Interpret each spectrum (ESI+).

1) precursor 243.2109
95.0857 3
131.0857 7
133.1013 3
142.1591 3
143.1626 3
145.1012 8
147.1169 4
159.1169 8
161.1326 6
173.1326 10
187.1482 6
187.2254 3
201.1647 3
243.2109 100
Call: Ion formula C18H27+; adduct and structure open. tR 1.7 min.
Structure candidates for C18H28O [M+H-H2O]+, most likely first: CCC=CCC=CCC=CC=CC(O)CC=CCC (in silico) 0.04; CCC=CCC=CC=CC(O)CC=CCC=CCC (in silico) 0.03; CCC=CCC=CCC=CCC=CC=CC(O)CC (in silico) 0.03; not listed 0.90
Peak assignments: 95.0857: C7H11+ (C11H16 lost); 131.0857: C10H11+ (C8H16 lost); 133.1013: C10H13+ (C8H14 lost); 145.1012: C11H13+ (C7H14 lost); 147.1169: C11H15+ (C7H12 lost); 159.1169: C12H15+ (C6H12 lost); 161.1326: C12H17+ (C6H10 lost); 173.1326: C13H17+ (C5H10 lost); 187.1482: C14H19+ (C4H8 lost); 201.1647: C15H21+ (C3H6 lost); 243.2109: C18H27+ precursor

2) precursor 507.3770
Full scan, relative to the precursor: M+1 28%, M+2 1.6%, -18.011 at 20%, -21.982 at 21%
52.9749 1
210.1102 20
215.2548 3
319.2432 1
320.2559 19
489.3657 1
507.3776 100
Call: Ion formula C27H52N2NaO5+; adduct and structure open. Another ion of the same compound would help confirm this. tR 1.7 min.
Peak assignments: 210.1102: C9H17NNaO3+; 320.2559: C18H35NNaO2+ (C9H17NO3 lost); 507.3776: C27H52N2NaO5+ precursor

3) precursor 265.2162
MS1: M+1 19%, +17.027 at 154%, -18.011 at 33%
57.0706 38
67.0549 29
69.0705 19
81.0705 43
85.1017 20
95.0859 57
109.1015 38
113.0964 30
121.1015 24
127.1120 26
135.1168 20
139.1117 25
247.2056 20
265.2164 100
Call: Ion formula C17H29O2+; adduct and structure open. Likely class: Fatty Acyls. tR 1.8 min.
Peak assignments: 57.0706: C4H9+; 67.0549: C5H7+ (C12H22O2 lost); 69.0705: C5H9+ (C12H20O2 lost); 81.0705: C6H9+ (C11H20O2 lost); 85.1017: C6H13+ (C11H16O2 lost); 95.0859: C7H11+ (C10H18O2 lost); 109.1015: C8H13+ (C9H16O2 lost); 113.0964: C7H13O+ (C10H16O lost); 121.1015: C9H13+ (C8H16O2 lost); 127.1120: C8H15O+ (C9H14O lost); 135.1168: C10H15+ (C7H14O2 lost); 139.1117: C9H15O+ (C8H14O lost); 247.2056: C17H27O+ (H2O lost); 265.2164: C17H29O2+ precursor

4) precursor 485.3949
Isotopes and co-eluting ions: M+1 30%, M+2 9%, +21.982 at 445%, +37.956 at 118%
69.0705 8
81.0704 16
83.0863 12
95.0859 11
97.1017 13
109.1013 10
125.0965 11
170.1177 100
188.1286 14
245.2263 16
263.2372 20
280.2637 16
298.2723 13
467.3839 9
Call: Ion formula C27H53N2O5+; adduct and structure open. tR 1.8 min.
Peak assignments: 69.0705: C5H9+; 81.0704: C6H9+; 83.0863: C6H11+; 95.0859: C7H11+; 97.1017: C7H13+; 109.1013: C8H13+; 125.0965: C8H13O+; 170.1177: C9H16NO2+; 188.1286: C9H18NO3+; 245.2263: C18H29+; 263.2372: C18H31O+; 280.2637: C18H34NO+; 467.3839: C27H51N2O4+ (H2O lost)

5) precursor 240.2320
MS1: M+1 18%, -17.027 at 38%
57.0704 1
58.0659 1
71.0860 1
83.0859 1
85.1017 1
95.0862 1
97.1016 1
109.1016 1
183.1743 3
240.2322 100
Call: Ion formula C15H30NO+; adduct and structure open. tR 1.8 min.
Peak assignments: 57.0704: C4H9+ (C11H21NO lost); 58.0659: C3H8N+ (C12H22O lost); 71.0860: C5H11+ (C10H19NO lost); 83.0859: C6H11+ (C9H19NO lost); 85.1017: C6H13+ (C9H17NO lost); 95.0862: C7H11+ (C8H19NO lost); 97.1016: C7H13+ (C8H17NO lost); 109.1016: C8H13+ (C7H17NO lost); 183.1743: C12H23O+ (C3H7N lost); 240.2322: C15H30NO+ precursor

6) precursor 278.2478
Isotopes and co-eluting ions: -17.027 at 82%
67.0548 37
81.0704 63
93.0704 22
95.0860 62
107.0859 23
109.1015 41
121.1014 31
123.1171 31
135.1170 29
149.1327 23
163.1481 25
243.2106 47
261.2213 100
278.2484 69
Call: Ion formula C18H32NO+; adduct and structure open. tR 1.8 min.
Peak assignments: 67.0548: C5H7+; 81.0704: C6H9+ (C12H23NO lost); 93.0704: C7H9+ (C11H23NO lost); 95.0860: C7H11+ (C11H21NO lost); 107.0859: C8H11+ (C10H21NO lost); 109.1015: C8H13+ (C10H19NO lost); 121.1014: C9H13+ (C9H19NO lost); 123.1171: C9H15+ (C9H17NO lost); 135.1170: C10H15+ (C8H17NO lost); 149.1327: C11H17+ (C7H15NO lost); 163.1481: C12H19+ (C6H13NO lost); 243.2106: C18H27+ (H2O + NH3 lost); 261.2213: C18H29O+ (NH3 lost); 278.2484: C18H32NO+ precursor

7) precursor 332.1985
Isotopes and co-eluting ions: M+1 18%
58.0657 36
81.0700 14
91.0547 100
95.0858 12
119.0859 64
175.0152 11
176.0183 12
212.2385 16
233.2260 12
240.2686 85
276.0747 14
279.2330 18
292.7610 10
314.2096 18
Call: Ion formula C18H31KNO2+; adduct and structure open. Another ion of the same compound would help confirm this. tR 1.8 min.
Peak assignments: 58.0657: C3H8N+; 81.0700: C6H9+; 91.0547: C7H7+; 95.0858: C7H11+; 119.0859: C9H11+; 212.2385: C14H30N+ (C4HKO2 lost); 279.2330: C18H31O2+ (KN lost)

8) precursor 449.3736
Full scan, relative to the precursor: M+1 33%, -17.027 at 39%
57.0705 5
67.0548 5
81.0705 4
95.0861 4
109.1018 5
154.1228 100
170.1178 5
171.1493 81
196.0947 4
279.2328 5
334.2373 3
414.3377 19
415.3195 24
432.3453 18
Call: Tentative composition C27H49N2O3+. tR 1.8 min.
Peak assignments: 57.0705: C4H9+; 67.0548: C5H7+; 109.1018: C8H13+; 154.1228: C9H16NO+; 170.1178: C9H16NO2+; 171.1493: C9H19N2O+; 279.2328: C18H31O2+ (C9H18N2O lost); 414.3377: C27H44NO2+ (H2O + NH3 lost)

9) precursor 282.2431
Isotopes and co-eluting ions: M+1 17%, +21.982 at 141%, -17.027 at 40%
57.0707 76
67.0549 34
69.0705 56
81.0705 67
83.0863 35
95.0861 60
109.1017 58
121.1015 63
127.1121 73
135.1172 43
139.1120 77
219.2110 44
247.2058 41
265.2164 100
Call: Ion formula C17H32NO2+; adduct and structure open. tR 1.9 min.
Peak assignments: 57.0707: C4H9+; 67.0549: C5H7+; 69.0705: C5H9+; 81.0705: C6H9+; 83.0863: C6H11+ (C11H21NO2 lost); 95.0861: C7H11+ (C10H21NO2 lost); 109.1017: C8H13+ (C9H19NO2 lost); 121.1015: C9H13+ (C8H19NO2 lost); 127.1121: C8H15O+ (C9H17NO lost); 135.1172: C10H15+ (C7H17NO2 lost); 139.1120: C9H15O+ (C8H17NO lost); 219.2110: C16H27+ (CH5NO2 lost); 247.2058: C17H27O+ (H2O + NH3 lost); 265.2164: C17H29O2+ (NH3 lost)

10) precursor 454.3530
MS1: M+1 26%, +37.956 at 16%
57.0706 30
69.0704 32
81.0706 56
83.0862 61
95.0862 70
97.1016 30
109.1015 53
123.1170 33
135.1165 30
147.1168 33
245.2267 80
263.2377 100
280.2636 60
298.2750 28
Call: Ion formula C26H48NO5+; adduct and structure open. Likely class: Fatty Acyls. tR 1.9 min.
Peak assignments: 57.0706: C4H9+; 69.0704: C5H9+; 81.0706: C6H9+; 83.0862: C6H11+; 95.0862: C7H11+; 97.1016: C7H13+; 109.1015: C8H13+; 123.1170: C9H15+; 135.1165: C10H15+; 147.1168: C11H15+; 245.2267: C18H29+; 263.2377: C18H31O+ (C8H17NO4 lost); 280.2636: C18H34NO+ (C8H14O4 lost); 298.2750: C18H36NO2+ (C8H12O3 lost)

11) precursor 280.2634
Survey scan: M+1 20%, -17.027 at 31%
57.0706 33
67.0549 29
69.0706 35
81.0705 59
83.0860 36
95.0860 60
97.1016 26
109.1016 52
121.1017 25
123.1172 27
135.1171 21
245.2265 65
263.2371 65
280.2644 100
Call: Ion formula C18H34NO+; adduct and structure open. Likely class: Fatty Acyls. tR 2.0 min.
Peak assignments: 57.0706: C4H9+; 67.0549: C5H7+; 69.0706: C5H9+; 81.0705: C6H9+ (C12H25NO lost); 83.0860: C6H11+ (C12H23NO lost); 95.0860: C7H11+ (C11H23NO lost); 97.1016: C7H13+ (C11H21NO lost); 109.1016: C8H13+ (C10H21NO lost); 121.1017: C9H13+ (C9H21NO lost); 123.1172: C9H15+ (C9H19NO lost); 135.1171: C10H15+ (C8H19NO lost); 245.2265: C18H29+ (H2O + NH3 lost); 263.2371: C18H31O+ (NH3 lost); 280.2644: C18H34NO+ precursor

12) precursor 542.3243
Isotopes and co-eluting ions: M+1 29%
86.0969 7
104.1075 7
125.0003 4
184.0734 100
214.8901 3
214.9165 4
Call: Fragments are those of a lysophosphatidylcholine. Mass fits LPC 20:5, C28H48NO7P, as [M+H]+. tR 2.0 min.
Peak assignments: 86.0969: C5H12N+; 104.1075: C5H14NO+; 184.0734: C5H15NO4P+

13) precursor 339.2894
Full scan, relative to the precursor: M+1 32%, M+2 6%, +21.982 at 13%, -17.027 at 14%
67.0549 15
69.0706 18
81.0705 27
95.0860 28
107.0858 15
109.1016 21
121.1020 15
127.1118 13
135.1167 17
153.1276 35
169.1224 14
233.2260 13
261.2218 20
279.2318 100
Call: Likely formula C21H38O3 ([M+H]+, ion C21H39O3+). tR 2.0 min.
Peak assignments: 67.0549: C5H7+; 69.0706: C5H9+; 81.0705: C6H9+; 95.0860: C7H11+; 107.0858: C8H11+; 109.1016: C8H13+; 121.1020: C9H13+; 127.1118: C8H15O+; 135.1167: C10H15+; 153.1276: C10H17O+ (C11H22O2 lost); 169.1224: C10H17O2+ (C11H22O lost); 261.2218: C18H29O+ (C3H10O2 lost); 279.2318: C18H31O2+ (C3H8O lost)

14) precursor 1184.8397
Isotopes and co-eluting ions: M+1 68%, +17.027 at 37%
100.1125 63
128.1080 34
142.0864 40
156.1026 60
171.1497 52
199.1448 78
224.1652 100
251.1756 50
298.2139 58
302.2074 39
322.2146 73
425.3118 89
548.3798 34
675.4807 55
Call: Ion formula C62H110N11O11+; adduct and structure open. tR 2.0 min.
Peak assignments: 100.1125: C6H14N+; 128.1080: C7H14NO+; 142.0864: C7H12NO2+; 156.1026: C8H14NO2+; 171.1497: C9H19N2O+; 199.1448: C10H19N2O2+; 224.1652: C13H22NO2+; 251.1756: C14H23N2O2+; 298.2139: C15H28N3O3+; 322.2146: C17H28N3O3+

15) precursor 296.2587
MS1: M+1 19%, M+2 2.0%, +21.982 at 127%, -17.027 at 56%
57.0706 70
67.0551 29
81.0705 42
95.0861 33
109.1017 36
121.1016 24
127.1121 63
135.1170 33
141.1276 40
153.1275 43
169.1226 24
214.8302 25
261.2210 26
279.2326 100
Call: Ion formula C18H34NO2+; adduct and structure open. tR 2.0 min.
Peak assignments: 57.0706: C4H9+; 67.0551: C5H7+; 81.0705: C6H9+; 95.0861: C7H11+; 109.1017: C8H13+ (C10H21NO2 lost); 121.1016: C9H13+ (C9H21NO2 lost); 127.1121: C8H15O+ (C10H19NO lost); 135.1170: C10H15+ (C8H19NO2 lost); 141.1276: C9H17O+ (C9H17NO lost); 153.1275: C10H17O+ (C8H17NO lost); 169.1226: C10H17O2+ (C8H17N lost); 261.2210: C18H29O+ (H2O + NH3 lost); 279.2326: C18H31O2+ (NH3 lost)

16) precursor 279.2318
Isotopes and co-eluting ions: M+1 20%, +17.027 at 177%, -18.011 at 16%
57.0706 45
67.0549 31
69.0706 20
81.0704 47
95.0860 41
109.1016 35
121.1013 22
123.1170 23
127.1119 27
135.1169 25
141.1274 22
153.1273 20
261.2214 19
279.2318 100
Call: Ion formula C18H31O2+; adduct and structure open. tR 2.1 min.
Peak assignments: 57.0706: C4H9+; 67.0549: C5H7+; 69.0706: C5H9+; 81.0704: C6H9+ (C12H22O2 lost); 95.0860: C7H11+ (C11H20O2 lost); 109.1016: C8H13+ (C10H18O2 lost); 121.1013: C9H13+ (C9H18O2 lost); 123.1170: C9H15+ (C9H16O2 lost); 127.1119: C8H15O+ (C10H16O lost); 135.1169: C10H15+ (C8H16O2 lost); 141.1274: C9H17O+ (C9H14O lost); 153.1273: C10H17O+ (C8H14O lost); 261.2214: C18H29O+ (H2O lost); 279.2318: C18H31O2+ precursor

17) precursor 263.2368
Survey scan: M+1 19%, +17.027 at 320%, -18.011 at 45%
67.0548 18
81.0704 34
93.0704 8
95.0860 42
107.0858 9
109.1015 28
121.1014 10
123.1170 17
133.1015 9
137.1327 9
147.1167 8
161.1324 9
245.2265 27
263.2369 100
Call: Ion formula C18H31O+; adduct and structure open. Likely class: Fatty Acyls. tR 2.1 min.
Peak assignments: 67.0548: C5H7+ (C13H24O lost); 81.0704: C6H9+ (C12H22O lost); 93.0704: C7H9+ (C11H22O lost); 95.0860: C7H11+ (C11H20O lost); 107.0858: C8H11+ (C10H20O lost); 109.1015: C8H13+ (C10H18O lost); 121.1014: C9H13+ (C9H18O lost); 123.1170: C9H15+ (C9H16O lost); 133.1015: C10H13+ (C8H18O lost); 137.1327: C10H17+ (C8H14O lost); 147.1167: C11H15+ (C7H16O lost); 161.1324: C12H17+ (C6H14O lost); 245.2265: C18H29+ (H2O lost); 263.2369: C18H31O+ precursor

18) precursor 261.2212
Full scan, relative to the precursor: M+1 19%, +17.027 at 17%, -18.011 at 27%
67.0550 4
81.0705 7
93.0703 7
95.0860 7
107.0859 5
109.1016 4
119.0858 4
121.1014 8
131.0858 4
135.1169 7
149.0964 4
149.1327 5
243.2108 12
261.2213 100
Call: Ion formula C18H29O+; adduct and structure open. Likely class: Fatty Acyls. tR 2.1 min.
Peak assignments: 67.0550: C5H7+ (C13H22O lost); 81.0705: C6H9+ (C12H20O lost); 93.0703: C7H9+ (C11H20O lost); 95.0860: C7H11+ (C11H18O lost); 107.0859: C8H11+ (C10H18O lost); 109.1016: C8H13+ (C10H16O lost); 119.0858: C9H11+ (C9H18O lost); 121.1014: C9H13+ (C9H16O lost); 131.0858: C10H11+ (C8H18O lost); 135.1169: C10H15+ (C8H14O lost); 149.0964: C10H13O+ (C8H16 lost); 149.1327: C11H17+ (C7H12O lost); 243.2108: C18H27+ (H2O lost); 261.2213: C18H29O+ precursor

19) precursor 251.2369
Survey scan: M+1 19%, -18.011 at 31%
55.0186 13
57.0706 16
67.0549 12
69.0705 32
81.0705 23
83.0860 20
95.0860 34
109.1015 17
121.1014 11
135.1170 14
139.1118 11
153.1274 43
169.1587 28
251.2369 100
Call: Likely formula C17H30O ([M+H]+, ion C17H31O+). Likely class: Organooxygen compounds. tR 2.1 min.
Structure candidates for C17H30O [M+H]+, most likely first: CCCCCCCCC(=O)C=CC1CCCCC1 (in silico) 0.11; not listed 0.89
Peak assignments: 55.0186: C3H3O+ (C14H28 lost); 57.0706: C4H9+ (C13H22O lost); 67.0549: C5H7+ (C12H24O lost); 69.0705: C5H9+ (C12H22O lost); 81.0705: C6H9+ (C11H22O lost); 83.0860: C6H11+ (C11H20O lost); 95.0860: C7H11+ (C10H20O lost); 109.1015: C8H13+ (C9H18O lost); 121.1014: C9H13+ (C8H18O lost); 135.1170: C10H15+ (C7H16O lost); 139.1118: C9H15O+ (C8H16 lost); 153.1274: C10H17O+ (C7H14 lost); 169.1587: C11H21O+ (C6H10 lost); 251.2369: C17H31O+ precursor

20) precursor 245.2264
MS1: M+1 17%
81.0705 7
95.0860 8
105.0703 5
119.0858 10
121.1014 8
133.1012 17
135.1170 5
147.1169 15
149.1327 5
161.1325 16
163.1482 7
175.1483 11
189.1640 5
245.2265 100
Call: Ion formula C18H29+; adduct and structure open. tR 2.1 min.
Peak assignments: 81.0705: C6H9+ (C12H20 lost); 95.0860: C7H11+ (C11H18 lost); 105.0703: C8H9+ (C10H20 lost); 119.0858: C9H11+ (C9H18 lost); 121.1014: C9H13+ (C9H16 lost); 133.1012: C10H13+ (C8H16 lost); 135.1170: C10H15+ (C8H14 lost); 147.1169: C11H15+ (C7H14 lost); 149.1327: C11H17+ (C7H12 lost); 161.1325: C12H17+ (C6H12 lost); 163.1482: C12H19+ (C6H10 lost); 175.1483: C13H19+ (C5H10 lost); 189.1640: C14H21+ (C4H8 lost); 245.2265: C18H29+ precursor

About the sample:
Source: Mus musculus
Instrument: Thermo Q Exactive HF-X Orbitrap
Extract: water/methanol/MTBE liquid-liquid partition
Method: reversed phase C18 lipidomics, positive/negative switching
Material: liver
Strain: C57BL/6J
Genotype: wild type
Sample: experimental factor(s): p53 +/+
Title: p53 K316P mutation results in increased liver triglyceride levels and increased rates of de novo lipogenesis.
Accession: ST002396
